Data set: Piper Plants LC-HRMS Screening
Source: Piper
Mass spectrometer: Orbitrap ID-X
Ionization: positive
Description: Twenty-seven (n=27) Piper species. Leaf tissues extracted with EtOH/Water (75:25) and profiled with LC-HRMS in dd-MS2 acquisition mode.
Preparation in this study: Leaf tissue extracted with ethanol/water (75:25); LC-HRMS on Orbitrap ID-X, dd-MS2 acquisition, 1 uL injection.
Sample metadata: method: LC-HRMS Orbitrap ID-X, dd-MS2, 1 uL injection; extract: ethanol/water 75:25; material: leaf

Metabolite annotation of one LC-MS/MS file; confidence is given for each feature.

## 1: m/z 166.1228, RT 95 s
weak | 96.9600
medium | 91.0541 [C7H7+ (C3H9NO lost)] 95.0490 [C6H7O+ (C4H9N lost)] 114.9707 120.0805 [C8H10N+ (C2H6O lost)] 128.9865
strong | 93.0697 [C7H9+ (C3H7NO lost)] 103.0540 [C8H7+ (C2H9NO lost)]
very strong | 121.0647 [C8H9O+ (C2H7N lost)]
Interpretation: Ion formula C10H16NO+; adduct and structure open. Confidence 1.00.

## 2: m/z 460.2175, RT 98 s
weak | 69.0332 [C4H5O+] 71.0489 [C4H7O+]
medium | 83.0489 [C5H7O+] 97.0282 [C5H5O2+] 127.0388 [C6H7O3+] 298.1662
strong | 85.0281 [C4H5O2+] 152.1070 [C9H14NO+]
very strong | 121.0646 [C8H9O+]
Interpretation: Likely formula C21H33NO10 ([M+H]+, ion C21H34NO10+). Class: Organooxygen compounds. Confidence 0.99.
Candidates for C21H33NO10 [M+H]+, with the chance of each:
- CNCCc1ccc(OC2OC(C)C(O)C(OC3OC(CO)C(O)C(O)C3O)C2O)cc1 (in silico) (12%)
- CNCCc1ccc(OC2OC(C)C(OC3OC(CO)C(O)C(O)C3O)C(O)C2O)cc1 (in silico) (5%)
- something else (83%)

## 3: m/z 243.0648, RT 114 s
medium | 72.0554
strong | 100.0504 [C3H6N3O+ (C6H6ClNO lost)]
very strong | 126.0103 [C6H5ClN+ (C3H7N3O2 lost)]
Interpretation: Likely formula C9H11ClN4O2 ([M+H]+, ion C9H12ClN4O2+). Confidence 0.97.

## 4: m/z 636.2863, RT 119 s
weak | 109.0285 [C6H5O2+] 129.0545 [C6H9O3+]
medium | 97.0281 [C5H5O2+] 127.0389 [C6H7O3+] 145.0498 [C6H9O4+]
strong | 85.0282 [C4H5O2+] 312.1813 [C16H26NO5+]
very strong | 121.0646 [C8H9O+] 166.1228 [C10H16NO+]
Interpretation: Formula only (level 4): ion C28H46NO15+; adduct uncertain.

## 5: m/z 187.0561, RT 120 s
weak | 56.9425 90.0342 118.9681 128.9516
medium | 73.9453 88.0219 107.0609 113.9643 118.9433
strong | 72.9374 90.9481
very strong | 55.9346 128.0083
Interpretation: Unassigned.

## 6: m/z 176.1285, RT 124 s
weak | 149.9737
medium | 67.0541 [C5H7+ (C3H11NO3 lost)] 78.9967 85.0646 [C5H9O+ (C3H9NO2 lost)] 97.0077 106.9917 120.0807 130.1228 [C7H16NO+ (CH2O2 lost)]
strong | 95.0854 [C7H11+ (CH7NO3 lost)]
very strong | 86.0963 [C5H12N+ (C3H6O3 lost)]
Interpretation: Likely formula C8H17NO3 ([M+H]+, ion C8H18NO3+). Confidence 0.95.

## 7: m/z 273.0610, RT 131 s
weak | 81.0698 [C6H9+ (C5H4O8 lost)] 97.0647 [C6H9O+ (C5H4O7 lost)] 141.0552 [C7H9O3+ (C4H4O5 lost)]
medium | 67.0541 [C5H7+] 105.0332 [C7H5O+ (C4H8O7 lost)] 109.0283 [C6H5O2+ (C5H8O6 lost)] 151.0392 [C8H7O3+ (C3H6O5 lost)]
strong | 95.0490 [C6H7O+ (C5H6O7 lost)] 107.0490 [C7H7O+ (C4H6O7 lost)]
very strong | 79.0540 [C6H7+ (C5H6O8 lost)] 123.0440 [C7H7O2+ (C4H6O6 lost)] 169.0497 [C8H9O4+ (C3H4O4 lost)]
Interpretation: Formula only (level 4): ion C11H13O8+; adduct uncertain.

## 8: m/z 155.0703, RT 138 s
medium | 65.0385 [C5H5+ (C3H6O3 lost)] 113.9636 119.0491 [C8H7O+ (2 H2O lost)] 137.0598 [C8H9O2+ (H2O lost)]
strong | 90.9476
very strong | 72.9370 91.0541 [C7H7+ (CH2O2 + H2O lost)]
Interpretation: Ion formula C8H11O3+; adduct and structure open. Confidence 0.99.

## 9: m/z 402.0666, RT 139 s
weak | 90.0932 267.0142 [C11H7O8+ (C4H9NO4 lost)] 289.0193 [C10H9O10+ (C5H7NO2 lost)]
medium | 97.0281 [C5H5O2+] 202.9819 220.9908 235.0084 [C7H7O9+ (C8H9NO3 lost)] 285.0251 [C11H9O9+ (C4H7NO3 lost)] 295.0091 [C12H7O9+ (C3H9NO3 lost)]
strong | 240.9982 [C9H5O8+ (C6H11NO4 lost)] 259.0084 [C9H7O9+ (C6H9NO3 lost)] 277.0199 [C9H9O10+ (C6H7NO2 lost)]
very strong | 216.9980 [C7H5O8+ (C8H11NO4 lost)] 313.0194 [C12H9O10+ (C3H7NO2 lost)]
Interpretation: The ion is best explained as C15H16NO12+.

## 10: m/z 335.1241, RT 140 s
medium | 85.0282 [C4H5O2+] 86.0315 112.0755 [C6H10NO+] 179.0340 [C9H7O4+ (C7H12N2O2 lost)] 220.0610 [C11H10NO4+ (C5H9NO2 lost)] 276.0876
strong | 137.0597 [C8H9O2+ (C8H10N2O4 lost)] 138.0630 178.0500 [C9H8NO3+ (C7H11NO3 lost)]
very strong | 70.0648 [C4H8N+]
Interpretation: Likely formula C16H18N2O6 ([M+H]+, ion C16H19N2O6+). Confidence 0.78.

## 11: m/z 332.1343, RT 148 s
weak | 81.0333 [C5H5O+] 91.0388 [C3H7O3+] 98.0602
medium | 61.0283 [C2H5O2+] 99.0437 [C5H7O2+] 109.0283 [C6H5O2+] 127.0391 [C6H7O3+]
strong | 69.0333 [C4H5O+] 97.0282 [C5H5O2+] 107.0489 [C7H7O+]
very strong | 85.0282 [C4H5O2+]
Interpretation: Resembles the [M+NH4]+ spectrum of 2-[4-(2-hydroxyethyl)phenoxy]-6-(hydroxymethyl)oxane-3,4,5-triol (OCCc1ccc(OC2OC(CO)C(O)C(O)C2O)cc1, m/z 318.1547); the precursor differs by +O -H2. Formula C14H18O8, [M+NH4]+. The formula is firmer than the structure.

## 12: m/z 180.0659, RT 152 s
weak | 119.0492 [C8H7O+ (CH3NO2 lost)]
medium | 79.0540 [C6H7+ (C3H3NO3 lost)] 95.0490 [C6H7O+ (C3H3NO2 lost)] 103.0541 [C8H7+ (CH3NO3 lost)] 107.0490 [C7H7O+ (C2H3NO2 lost)] 145.0286 [C9H5O2+ (H2O + NH3 lost)]
strong | 89.0384 [C7H5+ (C2H5NO3 lost)] 91.0541 [C7H7+ (C2H3NO3 lost)] 93.0697 [C7H9+ (C2HNO3 lost)] 117.0335 [C8H5O+ (CH5NO2 lost)] 163.0391 [C9H7O3+ (NH3 lost)]
very strong | 121.0648 [C8H9O+ (CHNO2 lost)] 135.0441 [C8H7O2+ (CH3NO lost)]
Interpretation: Ion formula C9H10NO3+; adduct and structure open. Class: Cinnamic acids and derivatives. Confidence 0.99.
